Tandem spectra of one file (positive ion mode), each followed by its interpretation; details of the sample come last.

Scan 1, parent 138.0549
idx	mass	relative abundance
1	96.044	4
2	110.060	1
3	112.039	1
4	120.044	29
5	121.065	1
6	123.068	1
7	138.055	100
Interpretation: Ion formula C7H8NO2+; adduct and structure open. tR 67 s.
Peak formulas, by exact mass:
- 96.044 = C5H6NO+ (loss of C2H2O)
- 110.060 = C6H8NO+ (loss of CO)
- 120.044 = C7H6NO+ (loss of H2O)
- 138.055 = precursor

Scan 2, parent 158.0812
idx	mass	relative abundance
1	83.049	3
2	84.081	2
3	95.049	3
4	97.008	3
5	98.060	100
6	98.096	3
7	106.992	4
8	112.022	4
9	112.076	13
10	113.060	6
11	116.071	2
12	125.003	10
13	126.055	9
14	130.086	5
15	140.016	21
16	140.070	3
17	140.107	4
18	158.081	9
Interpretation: Ion formula C7H12NO3+; adduct and structure open. tR 57 s.
Peak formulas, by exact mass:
- 98.060 = C5H8NO+ (loss of C2H4O2)
- 112.076 = C6H10NO+ (loss of CH2O2)
- 113.060 = C6H9O2+ (loss of CH3NO)
- 126.055 = C6H8NO2+ (loss of CH4O)
- 130.086 = C6H12NO2+ (loss of CO)
- 158.081 = precursor

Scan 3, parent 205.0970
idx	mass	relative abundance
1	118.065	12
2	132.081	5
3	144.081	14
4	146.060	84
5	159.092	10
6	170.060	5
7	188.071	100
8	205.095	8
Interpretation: Tryptophan, C11H12N2O2, [M+H]+, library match (level 2). SMILES O=C(O)C(N)Cc1c[nH]c2ccccc12 Alternative with the same formula: O=C(O)CNCc1c[nH]c2ccccc12. (Indoles and derivatives). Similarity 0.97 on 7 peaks. tR 58 s.
Peak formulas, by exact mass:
- 118.065 = C8H8N+ (loss of C3H5NO2)
- 132.081 = C9H10N+ (loss of C2H3NO2)
- 144.081 = C10H10N+ (loss of CH3NO2)
- 146.060 = C9H8NO+ (loss of C2H5NO)
- 159.092 = C10H11N2+ (loss of CH2O2)
- 170.060 = C11H8NO+ (loss of H2O + NH3)
- 188.071 = C11H10NO2+ (loss of NH3)
- 205.095 = precursor

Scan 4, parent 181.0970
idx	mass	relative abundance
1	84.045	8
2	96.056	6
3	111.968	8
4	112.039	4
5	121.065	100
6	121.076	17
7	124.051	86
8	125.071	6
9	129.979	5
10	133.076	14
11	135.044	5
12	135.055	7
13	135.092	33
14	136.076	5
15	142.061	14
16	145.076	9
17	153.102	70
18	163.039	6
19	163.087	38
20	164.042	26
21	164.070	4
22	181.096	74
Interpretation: Ion formula C9H13N2O2+; adduct and structure open. tR 54 s.
Peak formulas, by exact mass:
- 84.045 = C4H6NO+ (loss of C5H7NO)
- 112.039 = C5H6NO2+ (loss of C4H7N)
- 121.065 = C8H9O+ (loss of CH4N2O)
- 121.076 = C7H9N2+ (loss of C2H4O2)
- 125.071 = C6H9N2O+ (loss of C3H4O)
- 133.076 = C8H9N2+ (loss of CH4O2)
- 135.044 = C8H7O2+ (loss of CH6N2)
- 135.055 = C7H7N2O+ (loss of C2H6O)
- 135.092 = C8H11N2+ (loss of CH2O2)
- 136.076 = C8H10NO+ (loss of CH3NO)
- 145.076 = C9H9N2+ (loss of 2 H2O)
- 153.102 = C8H13N2O+ (loss of CO)
- 163.087 = C9H11N2O+ (loss of H2O)
- 164.070 = C9H10NO2+ (loss of NH3)
- 181.096 = precursor

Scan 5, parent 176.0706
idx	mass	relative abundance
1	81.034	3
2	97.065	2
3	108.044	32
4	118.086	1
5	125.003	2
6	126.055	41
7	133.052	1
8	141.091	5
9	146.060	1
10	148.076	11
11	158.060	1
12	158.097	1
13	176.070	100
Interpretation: Ion formula C10H10NO2+; adduct and structure open. tR 63 s.
Peak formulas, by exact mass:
- 81.034 = C5H5O+ (loss of C5H5NO)
- 108.044 = C6H6NO+ (loss of C4H4O)
- 126.055 = C6H8NO2+ (loss of C4H2)
- 148.076 = C9H10NO+ (loss of CO)
- 176.070 = precursor

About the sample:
Organism: Homo sapiens
Mass spectrometer: Q Exactive
Sample: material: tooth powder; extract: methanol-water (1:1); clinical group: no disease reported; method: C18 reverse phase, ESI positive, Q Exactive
Study: phase2 1000 teeth
Accession: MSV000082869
